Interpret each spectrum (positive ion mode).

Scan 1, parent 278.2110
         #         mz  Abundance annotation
         1     82.065          2
         2    110.060        100  C6H8NO+
         3    111.063          7
         4    124.075          3
         5    138.055          6 C7H8NO2+
         6    140.070          2
         7    176.106          2
         8    260.203          2
         9    278.211         94 precursor
-> The ion is C17H28NO2+. Confidence 0.99. RT 9.8 min.
Possible structures for C17H27NO2 [M+H]+ (probability): N-(4-hydroxyphenyl)undecanamide, CCCCCCCCCCC(=O)Nc1ccc(O)cc1 0.15; not listed 0.85

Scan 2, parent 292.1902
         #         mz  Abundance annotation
         1    103.055          4    C8H7+
         2    120.081        100 C8H10N+ phenylalanine immonium
         3    121.084          9
         4    124.040          2
         5    127.112          7  C8H15O+
         6    131.049          3   C9H7O+
         7    149.059          2  C9H9O2+
         8    166.086         79 C9H12NO2+
         9    167.089          8
        10    215.085          4
        11    231.081          4
        12    259.077          6
        13    261.091          6
        14    278.094          5
        15    292.189         13 precursor
-> Putatively Phe-C8:0 (C17H25NO3, [M+H]+): CCCCCCCC(=O)NC(Cc1ccccc1)C(=O)O. RT 9.8 min.

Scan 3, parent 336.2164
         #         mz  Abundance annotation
         1     91.053          7 C7H7+ benzyl/tropylium
         2    119.048         16   C8H7O+
         3    123.044         19  C7H7O2+
         4    136.075        100 C8H10NO+ tyrosine immonium
         5    137.080          7
         6    147.043          8  C9H7O2+
         7    155.143          5 C10H19O+
         8    165.054         32  C9H9O3+
         9    182.081         90 C9H12NO3+
        10    183.086          8
-> C10:0 N-Acyl Tyrosine, C19H29NO4, [M+H]+, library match (level 2). SMILES CCCCCCCCCC(=O)NC(Cc1ccc(O)cc1)C(=O)O. RT 9.8 min.

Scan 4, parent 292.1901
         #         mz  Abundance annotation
         1    103.055          5    C8H7+
         2    120.081        100 C8H10N+ phenylalanine immonium
         3    121.084         10
         4    127.112          5  C8H15O+
         5    131.049          2   C9H7O+
         6    166.086         81 C9H12NO2+
         7    167.089          9
         8    215.084          2
         9    231.081          2
        10    246.185          2 C16H24NO+ (CH2O2 lost)
        11    259.076          2
        12    261.092          2
        13    278.094          2
        14    292.191         12 precursor
-> [M+H]+ of Phe-C8:0 (C17H25NO3); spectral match. CCCCCCCC(=O)NC(Cc1ccccc1)C(=O)O. RT 9.8 min.

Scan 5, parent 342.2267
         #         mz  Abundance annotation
         1     79.054          3
         2     93.070          4
         3     95.087          2
         4     97.065         16   C6H9O+
         5     99.044          4  C5H7O2+
         6    107.049          7   C7H7O+
         7    107.086          2
         8    113.059         15  C6H9O2+
         9    121.101          3
        10    125.060        100  C7H9O2+
        11    126.063          7
        12    153.091          3
        13    163.148          3
        14    205.161          4
        15    223.169         80 C14H23O2+
        16    224.173          9
        17    324.217         13 C18H30NO4+ (H2O lost)
        18    325.219          3
-> The ion is C18H32NO5+. Confidence 0.95. RT 9.8 min.

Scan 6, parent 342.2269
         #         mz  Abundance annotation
         1     81.070          3
         2     93.070          3
         3     95.085          2
         4     97.065         20   C6H9O+
         5     99.044          4
         6    107.049          6   C7H7O+
         7    107.086          4   C8H11+
         8    113.060         15  C6H9O2+
         9    125.060        100  C7H9O2+
        10    126.063          7
        11    153.091          2
        12    163.148          3
        13    205.159          4
        14    223.169         77 C14H23O2+
        15    224.173         11
        16    324.217          9 C18H30NO4+ (H2O lost)
        17    325.221          2
-> The ion is C18H32NO5+. Confidence 0.95. RT 9.8 min.

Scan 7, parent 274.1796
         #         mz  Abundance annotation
         1    130.065          4   C9H8N+
         2    144.081          4 C10H10N+
         3    145.086          2
         4    158.059          3 C10H8NO+
         5    172.075          5 C11H10NO+
         6    173.083         42 C11H11NO+•
         7    174.087          5
         8    176.071          7 C10H10NO2+ (C7H14 lost)
         9    177.074          1
        10    186.091          7 C12H12NO+ (C5H12O lost)
        11    187.098          3
        12    189.078          1
        13    200.107         13 C13H14NO+ (C4H10O lost)
        14    201.110          2
        15    214.124          1
        16    228.138          1 C15H18NO+ (C2H6O lost)
        17    272.165          1
        18    274.180        100 precursor
-> Level 3: related to the [M+H]+ ion of a known compound, CCCCCCCCCc1c(C)c(O)c2ccccc2[n+]1[O-], with -C2H4 (-28.0313 Da). Likely C17H23NO2, observed as [M+H]+. The link is tentative. RT 9.8 min.

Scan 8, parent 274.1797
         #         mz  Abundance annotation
         1    120.045          1
         2    130.066          5   C9H8N+
         3    144.081          5 C10H10N+
         4    145.087          2
         5    158.061          3 C10H8NO+
         6    172.076          5 C11H10NO+
         7    173.083         49 C11H11NO+•
         8    174.087          6
         9    176.071          7 C10H10NO2+ (C7H14 lost)
        10    186.092          9 C12H12NO+ (C5H12O lost)
        11    187.098          3
        12    200.107         16 C13H14NO+ (C4H10O lost)
        13    201.110          3
        14    214.123          1
        15    228.139          2 C15H18NO+ (C2H6O lost)
        16    274.180        100 precursor
-> Likely formula C17H23NO2 ([M+H]+, ion C17H24NO2+). Confidence 0.99. RT 9.9 min.
Possible structures for C17H23NO2 [M+H]+ (probability): CCCCCCCc1c(C)c(O)c2ccccc2[n+]1[O-] (in silico) 0.13; 3-heptyl-1-hydroxy-2-methylquinolin-4-one, CCCCCCCc1c(C)n(O)c2ccccc2c1=O 0.07; 2-n-octyl-4-hydroxyquinoline N-oxide, CCCCCCCCc1cc(O)c2ccccc2[n+]1[O-] 0.06; not listed 0.74

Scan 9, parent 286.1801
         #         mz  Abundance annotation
         1    130.065          2   C9H8N+
         2    132.044          3  C8H6NO+
         3    144.045          3  C9H6NO+
         4    146.060          2  C9H8NO+
         5    158.060          8 C10H8NO+
         6    159.068         13 C10H9NO+•
         7    160.075          5
         8    162.055          4 C9H8NO2+
         9    172.075          5 C11H10NO+
        10    173.082          2
        11    174.055          2 C10H8NO2+
        12    175.063          4 C10H9NO2+•
        13    176.070          2 C10H10NO2+
        14    183.068          2 C12H9NO+•
        15    184.075         11 C12H10NO+
        16    185.082          2
        17    186.055          2 C11H8NO2+
        18    198.091         11 C13H12NO+ (C5H12O lost)
        19    199.096          2
        20    212.106          5 C14H14NO+ (C4H10O lost)
        21    284.203          2
        22    286.180        100 precursor
-> [M+H]+ of C18H23NO2; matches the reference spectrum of C(=CCCCCC)Cc1c(C)c(O)c2ccccc2[n+]1[O-]. RT 9.9 min.

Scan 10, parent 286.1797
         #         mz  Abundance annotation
         1    130.065          3   C9H8N+
         2    132.045          3  C8H6NO+
         3    144.045          5  C9H6NO+
         4    146.061          2  C9H8NO+
         5    158.060         12 C10H8NO+
         6    159.067         14 C10H9NO+•
         7    160.074          5
         8    162.055          6 C9H8NO2+
         9    172.075          6 C11H10NO+
        10    173.082          2
        11    174.055          2 C10H8NO2+
        12    175.063          6 C10H9NO2+•
        13    183.067          3 C12H9NO+•
        14    184.075         13 C12H10NO+
        15    185.081          4
        16    186.053          2
        17    198.091         13 C13H12NO+ (C5H12O lost)
        18    199.096          3
        19    212.106          4 C14H14NO+ (C4H10O lost)
        20    226.123          2 C15H16NO+ (C3H8O lost)
        21    240.138          1 C16H18NO+ (C2H6O lost)
        22    286.180        100 precursor
-> C18H23NO2, [M+H]+, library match (level 2). SMILES CCCCCC=CCc1c(C)c(O)c2ccccc2[n+]1[O-]. RT 9.9 min.

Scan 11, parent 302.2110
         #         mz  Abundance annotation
         1    117.070         11    C9H9+
         2    157.088          3 C11H11N+•
         3    158.096          6 C11H12N+
         4    172.112          4 C12H14N+
         5    186.091         19 C12H12NO+
         6    187.097          4
         7    199.099          5 C13H13NO+•
         8    242.189          5 C17H24N+ (C2H4O2 lost)
         9    260.200          3 C17H26NO+ (C2H2O lost)
        10    266.191          5
        11    284.200         10 C19H26NO+ (H2O lost)
        12    300.197          3
        13    302.211        100 precursor
-> Likely formula C19H27NO2 ([M+H]+, ion C19H28NO2+). Confidence 0.86. RT 9.9 min.

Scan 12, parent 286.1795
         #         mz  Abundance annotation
         1    130.064          2   C9H8N+
         2    132.044          3  C8H6NO+
         3    144.044          4  C9H6NO+
         4    146.059          3  C9H8NO+
         5    158.060         12 C10H8NO+
         6    159.068         17 C10H9NO+•
         7    160.075          5 C10H10NO+
         8    162.055          5 C9H8NO2+
         9    172.075          6 C11H10NO+
        10    174.055          2 C10H8NO2+
        11    175.063          6 C10H9NO2+•
        12    176.068          2
        13    183.068          2 C12H9NO+•
        14    184.076         13 C12H10NO+
        15    185.081          3
        16    186.090          2 C12H12NO+
        17    188.071          2 C11H10NO2+ (C7H14 lost)
        18    198.092         13 C13H12NO+ (C5H12O lost)
        19    199.097          2
        20    202.086          2 C12H12NO2+ (C6H12 lost)
        21    212.108          4 C14H14NO+ (C4H10O lost)
        22    286.181        100 precursor
-> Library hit: CCCCCC=CCc1c(C)c(O)c2ccccc2[n+]1[O-]; C18H23NO2; [M+H]+. RT 9.9 min.

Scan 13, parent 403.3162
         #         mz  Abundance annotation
         1     70.065         42   C4H8N+
         2     97.076          5  C5H9N2+
         3    115.087         79 C5H11N2O+
         4    116.070         30 C5H10NO2+
         5    141.065          5 C6H9N2O2+
         6    218.190          6 C15H24N+
         7    385.306         28 C21H41N2O4+ (H2O lost)
         8    403.316        100 precursor
-> Likely formula C21H42N2O5 ([M+H]+, ion C21H43N2O5+). Confidence 0.99. RT 10.0 min.
Possible structures for C21H42N2O5 [M+H]+ (probability): CCCCCCCCCCCCCC(O)C(O)C(=O)NC(CCCN)C(=O)O (in silico) 0.13; NCCCC(NC(=O)CC(O)CCCCCCCCCCCCCO)C(=O)O (in silico) 0.07; not listed 0.80

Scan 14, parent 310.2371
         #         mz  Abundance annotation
         1     93.070          5    C7H9+
         2    108.081          4  C7H10N+
         3    110.061          4  C6H8NO+
         4    120.081          7  C8H10N+
         5    123.069          3
         6    124.075          8 C7H10NO+
         7    136.074          6
         8    137.083          4
         9    138.091         13 C8H12NO+
        10    150.092          4 C9H12NO+
        11    151.099          5
        12    179.141          4
        13    194.191          4 C13H24N+
        14    204.175         21 C14H22N+
        15    222.184          4 C14H24NO+ (C4H8O2 lost)
        16    236.200         83 C15H26NO+ (C3H6O2 lost)
        17    237.205         16
        18    260.201          8 C17H26NO+ (CH6O2 lost)
        19    278.214          3
        20    292.227         47 C18H30NO2+ (H2O lost)
        21    293.229          9
        22    310.237        100 precursor
-> The ion is C18H32NO3+. Confidence 0.99. RT 10.1 min.

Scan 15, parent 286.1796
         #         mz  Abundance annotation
         1    130.065          3   C9H8N+
         2    132.044          4  C8H6NO+
         3    144.044          6  C9H6NO+
         4    146.060          3  C9H8NO+
         5    158.060         16 C10H8NO+
         6    159.067         19 C10H9NO+•
         7    160.074          6
         8    162.055          6 C9H8NO2+
         9    172.075          9 C11H10NO+
        10    173.082          3
        11    174.055          3 C10H8NO2+
        12    175.062          8 C10H9NO2+•
        13    176.069          2
        14    183.068          3 C12H9NO+•
        15    184.075         15 C12H10NO+
        16    185.081          4
        17    188.070          3 C11H10NO2+ (C7H14 lost)
        18    198.091         11 C13H12NO+ (C5H12O lost)
        19    199.096          3
        20    202.086          2 C12H12NO2+ (C6H12 lost)
        21    212.107          5 C14H14NO+ (C4H10O lost)
        22    286.180        100 precursor
-> [M+H]+ of C18H23NO2; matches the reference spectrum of c1(O)c(C)c(CC=CCCCCC)[n+]([O-])c2ccccc12. RT 10.1 min.

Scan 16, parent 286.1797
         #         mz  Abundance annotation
         1    130.065          3   C9H8N+
         2    132.044          4  C8H6NO+
         3    144.044          6  C9H6NO+
         4    146.060          3  C9H8NO+
         5    158.060         16 C10H8NO+
         6    159.067         20 C10H9NO+•
         7    160.074          6
         8    162.055          6 C9H8NO2+
         9    172.076          9 C11H10NO+
        10    173.081          2
        11    174.055          3 C10H8NO2+
        12    175.063          9 C10H9NO2+•
        13    176.069          2
        14    183.068          3 C12H9NO+•
        15    184.076         15 C12H10NO+
        16    185.081          4
        17    188.071          3 C11H10NO2+ (C7H14 lost)
        18    198.091         12 C13H12NO+ (C5H12O lost)
        19    199.097          3
        20    202.086          2 C12H12NO2+ (C6H12 lost)
        21    212.107          5 C14H14NO+ (C4H10O lost)
        22    286.181        100 precursor
-> Level 2: C18H23NO2 | [M+H]+ | CCCCCC=CCc1c(C)c(O)c2ccccc2[n+]1[O-]. RT 10.2 min.

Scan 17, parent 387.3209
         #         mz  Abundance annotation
         1     70.065         41   C4H8N+
         2     83.086          3
         3     97.076          4
         4     97.101          2
         5    113.071          5 C5H9N2O+
         6    115.087        100 C5H11N2O+
         7    116.071         30 C5H10NO2+
         8    116.089          6
         9    133.097          7 C5H13N2O2+
        10    141.066          4
        11    157.097          2
        12    351.301         15 C21H39N2O2+ (2 H2O lost)
        13    352.305          4
        14    369.311         41 C21H41N2O3+ (H2O lost)
        15    370.313         11
        16    387.321         81 precursor
-> The ion is C21H43N2O4+. Confidence 1.00. RT 10.2 min.

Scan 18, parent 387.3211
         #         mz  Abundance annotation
         1     70.065         49   C4H8N+
         2     83.085          3   C6H11+
         3     97.076          5
         4     97.101          3   C7H13+
         5    113.071          4 C5H9N2O+
         6    114.055          2 C5H8NO2+
         7    115.086        100 C5H11N2O+
         8    116.071         35 C5H10NO2+
         9    116.089          6
        10    133.097          5 C5H13N2O2+
        11    141.065          3
        12    157.097          3
        13    158.081          2
        14    351.301         12 C21H39N2O2+ (2 H2O lost)
        15    352.303          3
        16    369.311         35 C21H41N2O3+ (H2O lost)
        17    370.313         10
        18    387.321         72 precursor
-> Formula C21H42N2O4, ion [M+H]+. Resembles 3-hydroxyhexadecanoyl ornithine (O=C(O)C(CCCN)NC(=O)CC(O)CCCCCCCCCCCCC) but not peak for peak; possibly an isomer. The spectrum does not separate it from (3-hydroxypentadecanoyl)lysine. RT 10.2 min.

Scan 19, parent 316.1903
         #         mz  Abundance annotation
         1    144.082          6 C10H10N+
         2    172.076         21 C11H10NO+
         3    173.084         52 C11H11NO+•
         4    174.087          8
         5    190.085          8
         6    198.090          7
         7    200.071         24 C12H10NO2+
         8    201.073          5
         9    215.095         11
        10    228.102         15 C14H14NO2+ (C5H12O lost)
        11    270.185          7 C18H24NO+ (CH2O2 lost)
        12    316.191        100 precursor
-> Likely formula C19H25NO3 ([M+H]+, ion C19H26NO3+). Confidence 0.98. RT 10.3 min.

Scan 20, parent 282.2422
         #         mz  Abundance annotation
         1     71.049          7   C4H7O+
         2     83.049          3   C5H7O+
         3     86.097          1
         4     99.044         56  C5H7O2+
         5    100.047          3
         6    113.061          2
         7    115.076          1
         8    124.076          2 C7H10NO+
         9    132.102          2
        10    184.206         18 C12H26N+ (C5H6O2 lost)
        11    185.210          2
        12    250.218          1
        13    282.243        100 precursor
-> Tentative composition C17H32NO2+. Confidence 0.87. RT 10.4 min.

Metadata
Source: Burkholderia
Mass spectrometer: impact
Sample metadata: strain: Burkholderia multivorans CF-1; time: 48 h; medium: LB; extract: solid-phase extraction
Data set: Burkholderia trimethoprim LB
